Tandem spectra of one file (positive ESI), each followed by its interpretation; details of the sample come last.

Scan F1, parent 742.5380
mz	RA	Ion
95.085	0.172	C7H11+
97.101	0.054	C7H13+
109.101	0.095	C8H13+
121.101	0.078	C9H13+
123.117	0.048	C9H15+
135.117	0.076	C10H15+
149.133	0.054	C11H17+
184.074	0.351	C5H15NO4P+
263.238	0.055	C18H31O+
265.253	0.111	C18H33O+
306.280	0.058	C20H36NO+
337.274	0.041	C21H37O3+
339.290	0.044	C21H39O3+
601.520	1.000	C39H69O4+
ID: Composition C41H77NO8P+; not identified further. Class: Glycerophospholipids. Confidence 1.00. Retention time: 1204 s.

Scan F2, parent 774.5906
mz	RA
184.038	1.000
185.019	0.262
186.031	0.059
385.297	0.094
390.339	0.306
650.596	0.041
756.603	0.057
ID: No annotation. Retention time: 1218 s.

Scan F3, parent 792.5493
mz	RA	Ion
95.085	0.076	C7H11+
105.070	0.044	C8H9+
109.101	0.055	C8H13+
119.086	0.061	C9H11+
121.101	0.045	C9H13+
133.101	0.057	C10H13+
184.074	1.000	C5H15NO4P+
203.180	0.064	C15H23+
365.306	0.325	C23H41O3+
651.536	0.333	C43H71O4+
ID: Formula only (level 4): ion C45H79NO8P+; adduct uncertain. Retention time: 1218 s.

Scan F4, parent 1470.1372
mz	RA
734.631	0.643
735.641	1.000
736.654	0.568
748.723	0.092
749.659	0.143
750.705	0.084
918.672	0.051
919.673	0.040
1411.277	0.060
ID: Unknown. Retention time: 1244 s.

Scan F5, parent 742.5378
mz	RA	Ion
93.070	0.077	C7H9+
95.085	0.132	C7H11+
107.086	0.070	C8H11+
109.101	0.076	C8H13+
121.101	0.072	C9H13+
123.117	0.046	C9H15+
135.117	0.061	C10H15+
177.164	0.079	C13H21+
205.195	0.056	C15H25+
239.237	0.042	C16H31O+
304.263	0.045	C20H34NO+
313.274	0.494	C19H37O3+
341.305	0.514	C21H41O3+
601.520	1.000	C39H69O4+
ID: [M+H]+ of PE 36:3, C41H76NO8P (rule-based lipid annotation). Only the total of carbons and double bonds is known. Retention time: 1270 s.

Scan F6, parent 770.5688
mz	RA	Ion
95.085	0.074	C7H11+
109.101	0.049	C8H13+
121.101	0.044	C9H13+
177.164	0.042	C13H21+
184.074	0.188	C5H15NO4P+
332.295	0.045	C22H38NO+
341.306	0.138	C21H41O3+
629.551	1.000	C41H73O4+
ID: Composition C43H81NO8P+; not identified further. Confidence 1.00. Retention time: 1333 s.

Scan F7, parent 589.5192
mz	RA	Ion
93.070	0.182	C7H9+
95.085	0.799	C7H11+
97.101	0.419	C7H13+
107.086	0.172	C8H11+
109.101	0.551	C8H13+
111.081	0.172	C7H11O+
111.117	0.154	C8H15+
121.101	0.658	C9H13+
123.117	0.253	C9H15+
135.117	0.577	C10H15+
137.133	0.156	C10H17+
149.133	0.288	C11H17+
151.148	0.117	C11H19+
163.149	0.100	C12H19+
233.227	0.112	C17H29+
265.253	0.110	C18H33O+
339.290	0.200	C21H39O3+
589.520	1.000	C38H69O4+ (precursor)
ID: Composition C38H69O4+; not identified further. Confidence 0.99. Retention time: 1400 s.

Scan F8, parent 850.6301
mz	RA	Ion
91.054	0.064	C7H7+
95.086	0.121	C7H11+
97.101	0.063	C7H13+
105.070	0.060	C8H9+
109.101	0.076	C8H13+
119.086	0.095	C9H11+
121.101	0.062	C9H13+
133.102	0.080	C10H13+
184.074	1.000	C5H15NO4P+
203.180	0.139	C15H23+
330.280	0.086	C22H36NO+
349.347	0.169	C24H45O+
423.385	0.769	C27H51O3+
477.396	0.065	C30H53O4+
666.618	0.168	C45H80NO2+
667.621	0.161	C42H83O5+
709.615	0.847	C47H81O4+
791.614	0.056
ID: Composition C49H89NO8P+; not identified further. Class: Glycerophospholipids. Confidence 0.99. Retention time: 1427 s.

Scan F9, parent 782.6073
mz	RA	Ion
93.070	0.099	C7H9+
95.085	0.080	C7H11+
107.086	0.095	C8H11+
109.101	0.056	C8H13+
119.086	0.043	C9H11+
121.101	0.126	C9H13+
129.055	0.123	C6H9O3+
131.086	0.058	C10H11+
135.117	0.093	C10H15+
145.102	0.054	C11H13+
159.117	0.075	C12H15+
173.133	0.051	C13H17+
184.074	0.069	C5H15NO4P+
205.196	0.159	C15H25+
271.243	0.202	C20H31+
322.348	0.261	C22H44N+
363.290	1.000	C23H39O3+
420.325	0.413
ID: Composition C45H85NO7P+; not identified further. Confidence 0.99. Retention time: 1445 s.

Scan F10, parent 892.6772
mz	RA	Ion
146.982	1.000	C2H5NaO4P+
184.074	0.050
687.631	0.524
709.612	0.987
833.606	0.221	C47H87NaO8P+ (C3H9N lost)
ID: Ion C50H96NNaO8P+, likely [M+Na]+ of C50H96NO8P; structure open. Class: Glycerophospholipids. Confidence 0.98. Retention time: 1466 s.

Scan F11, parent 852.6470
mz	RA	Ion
91.054	0.077	C7H7+
93.070	0.047	C7H9+
95.085	0.129	C7H11+
97.101	0.055	C7H13+
105.070	0.064	C8H9+
109.101	0.089	C8H13+
117.070	0.044	C9H9+
119.086	0.125	C9H11+
121.101	0.044	C9H13+
123.117	0.054	C9H15+
131.086	0.048	C10H11+
133.101	0.088	C10H13+
184.074	0.511	C5H15NO4P+
203.180	0.158	C15H23+
330.280	0.104	C22H36NO+
425.400	1.000	C27H53O3+
479.411	0.074	C30H55O4+
711.630	0.829	C47H83O4+
ID: Composition C49H91NO8P+; not identified further. Class: Glycerophospholipids. Confidence 0.99. Retention time: 1483 s.

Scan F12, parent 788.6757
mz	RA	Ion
95.085	0.515	C7H11+
107.086	0.197	C8H11+
109.101	0.408	C8H13+
121.101	0.549	C9H13+
123.117	0.235	C9H15+
135.117	0.458	C10H15+
149.133	0.198	C11H17+
184.074	0.884
209.190	0.200	C14H25O+
237.222	0.267	C16H29O+
283.227	0.256	C17H31O3+
311.259	0.332	C19H35O3+
491.410	0.337	C31H55O4+
493.427	0.306	C31H57O4+
517.426	0.883	C33H57O4+
519.442	1.000	C33H59O4+
545.458	0.767	C35H61O4+
547.473	0.511	C35H63O4+
ID: triacylglycerol; TG 46:4; C49H86O6; [M+NH4]+. Sum composition; the individual chains are not resolved. Retention time: 1560 s.

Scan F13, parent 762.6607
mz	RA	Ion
95.085	0.285	C7H11+
109.101	0.228	C8H13+
121.101	0.301	C9H13+
123.117	0.161	C9H15+
135.117	0.267	C10H15+
184.074	0.463
219.211	0.114	C16H27+
237.222	0.169	C16H29O+
283.227	0.171	C17H31O3+
285.243	0.115	C17H33O3+
311.259	0.144	C19H35O3+
491.411	0.723	C31H55O4+
493.426	1.000	C31H57O4+
517.426	0.302	C33H57O4+
519.442	0.813	C33H59O4+
521.457	0.489	C33H61O4+
545.458	0.192	C35H61O4+
547.473	0.215	C35H63O4+
ID: Lipid: TG 44:3 (C47H84O6, [M+NH4]+). Retention time: 1561 s.

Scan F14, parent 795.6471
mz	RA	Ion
95.085	0.019	C7H11+
121.101	0.021	C9H13+
135.117	0.020	C10H15+
237.222	0.018	C16H29O+
491.410	0.017	C31H55O4+
493.426	0.049	C31H57O4+
515.408	0.036
519.442	0.165	C33H59O4+
521.457	0.020
541.424	0.178
543.439	0.018	C33H60NaO4+
545.458	0.024
547.473	0.083	C35H63O4+
567.440	0.026	C35H60NaO4+
569.455	0.101
573.489	0.020
595.471	0.022	C37H64NaO4+
795.648	1.000	C49H88NaO6+ (precursor)
ID: Ion C49H88NaO6+, likely [M+Na]+ of C49H88O6; structure open. Confidence 0.92. Retention time: 1584 s.

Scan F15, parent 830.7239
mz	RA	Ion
95.086	0.461	C7H11+
97.101	0.170	C7H13+
109.101	0.343	C8H13+
121.101	0.474	C9H13+
123.117	0.205	C9H15+
135.117	0.403	C10H15+
137.133	0.161	C10H17+
149.133	0.205	C11H17+
237.222	0.231	C16H29O+
311.259	0.345	C19H35O3+
519.442	0.158	C33H59O4+
533.458	0.916	C34H61O4+
545.458	0.396	C35H61O4+
547.473	0.351	C35H63O4+
559.474	1.000	C36H63O4+
561.489	0.341	C36H65O4+
573.490	0.559	C37H65O4+
587.506	0.351	C38H67O4+
ID: [M+NH4]+ of TG 49:4, C52H92O6 (rule-based lipid annotation). Retention time: 1605 s.

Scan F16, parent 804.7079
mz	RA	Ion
95.086	0.280	C7H11+
97.101	0.121	C7H13+
109.101	0.220	C8H13+
121.101	0.345	C9H13+
123.117	0.169	C9H15+
135.117	0.297	C10H15+
149.133	0.123	C11H17+
219.212	0.138	C16H27+
237.222	0.197	C16H29O+
311.259	0.271	C19H35O3+
505.427	0.154	C32H57O4+
507.442	0.237	C32H59O4+
519.442	0.291	C33H59O4+
533.458	1.000	C34H61O4+
535.474	0.274	C34H63O4+
545.458	0.111	C35H61O4+
547.474	0.469	C35H63O4+
561.489	0.380	C36H65O4+
ID: Lipid: TG 47:3 (C50H90O6, [M+NH4]+). Sum composition; the individual chains are not resolved. Retention time: 1607 s.

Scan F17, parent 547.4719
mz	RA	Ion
93.070	0.244	C7H9+
95.085	0.747	C7H11+
97.101	0.416	C7H13+
107.086	0.242	C8H11+
109.101	0.438	C8H13+
111.081	0.229	C7H11O+
111.117	0.182	C8H15+
121.101	0.922	C9H13+
123.117	0.338	C9H15+
135.117	0.788	C10H15+
137.133	0.228	C10H17+
139.112	0.099	C9H15O+
149.133	0.295	C11H17+
163.149	0.110	C12H19+
219.211	0.307	C16H27+
237.222	0.302	C16H29O+
311.259	0.280	C19H35O3+
547.473	1.000	C35H63O4+ (precursor)
ID: Composition C35H63O4+; not identified further. Class: Glycerolipids. Confidence 0.97. Retention time: 1623 s.

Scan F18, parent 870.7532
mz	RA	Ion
287.200	0.055	C19H27O2+
313.283	0.083
521.537	0.212
523.499	0.488
547.540	0.680
549.563	1.000	C37H73O2+
551.571	0.075
571.523	0.105
573.544	0.273	C35H73O5+
575.551	0.236
597.552	0.195
599.539	0.493	C40H71O3+
601.578	0.253	C37H77O5+
603.585	0.149	C44H75+
625.579	0.083	C39H77O5+
627.569	0.073	C42H75O3+
835.884	0.114
853.756	0.949	C55H99NO5+•
ID: Composition C55H100NO6+; not identified further. Class: Glycerolipids. Confidence 0.95. Retention time: 1649 s.

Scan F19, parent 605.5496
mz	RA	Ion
93.070	0.047	C7H9+
95.085	0.421	C7H11+
97.101	0.230	C7H13+
107.086	0.051	C8H11+
109.101	0.321	C8H13+
111.117	0.126	C8H15+
121.101	0.168	C9H13+
123.117	0.161	C9H15+
135.117	0.186	C10H15+
137.133	0.079	C10H17+
149.133	0.098	C11H17+
151.148	0.056	C11H19+
163.149	0.035	C12H19+
165.164	0.043	C12H21+
247.243	0.083	C18H31+
265.253	0.182	C18H33O+
267.269	0.069	C18H35O+
605.551	1.000	C39H73O4+ (precursor)
ID: Composition C39H73O4+; not identified further. Class: Glycerolipids. Confidence 0.96. Retention time: 1742 s.

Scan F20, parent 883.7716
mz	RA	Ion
95.086	0.016	C7H11+
97.101	0.009	C7H13+
109.101	0.011	C8H13+
239.237	0.011	C16H31O+
265.254	0.013	C18H33O+
577.521	0.118	C37H69O4+
578.525	0.018
579.537	0.095	C37H71O4+
580.541	0.016
599.503	0.130	C37H68NaO4+
600.507	0.016
601.518	0.085
602.521	0.011
605.552	0.106
606.556	0.020
627.534	0.109	C39H72NaO4+
628.538	0.018
883.775	1.000	C55H104NaO6+ (precursor)
ID: Ion C55H104NaO6+, likely [M+Na]+ of C55H104O6; structure open. Class: Glycerolipids. Confidence 0.99. Retention time: 1744 s.

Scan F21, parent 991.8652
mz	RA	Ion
95.086	0.012	C7H11+
97.101	0.009	C7H13+
135.117	0.009	C10H15+
265.253	0.017	C18H33O+
575.505	0.034	C37H67O4+
577.521	0.015	C37H69O4+
597.487	0.044
599.503	0.016
603.536	0.053	C39H71O4+
625.519	0.069
687.631	0.126
688.635	0.009
709.612	0.147
713.644	0.011
715.662	0.025
735.629	0.016	C47H84NaO4+
737.643	0.028
991.868	1.000	C63H116NaO6+ (precursor)
ID: Tentative composition C63H116NaO6+. Retention time: 1827 s.

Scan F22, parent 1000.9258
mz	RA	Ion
575.672	0.109
589.611	0.270
603.712	0.331
617.655	0.157
673.743	0.068
675.766	0.076
687.727	0.191
699.667	0.052	C47H87O3+
701.716	1.000	C48H93O2+
703.822	0.123
715.757	0.410
727.705	0.097
729.750	0.198	C50H97O2+
748.682	0.053	C47H90NO5+
966.090	0.081
982.919	0.092	C64H120NO5+ (H2O lost)
984.071	0.567
985.027	0.060
ID: Composition C64H122NO6+; not identified further. Class: Glycerolipids. Confidence 0.98. Retention time: 1860 s.

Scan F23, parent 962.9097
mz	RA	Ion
549.533	0.232
551.736	0.048
577.675	0.145
663.665	0.251	C44H87O3+
689.726	0.280
691.724	0.578
875.713	0.041
904.532	0.053
905.578	0.069
927.973	0.211
945.891	1.000	C61H117O6+ (NH3 lost)
946.855	0.040
ID: Composition C61H120NO6+; not identified further. Class: Glycerolipids. Confidence 0.93. Retention time: 1916 s.

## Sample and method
Sample origin: Homo sapiens
Acquired on: LTQ Orbitrap Velos
Run details: strain: Huh7 cell line; material: cultured cells (lipid extract); dose: 30 uM; method: positive ion mode lipidomics, LC-MS/MS; time: 72 h
Project: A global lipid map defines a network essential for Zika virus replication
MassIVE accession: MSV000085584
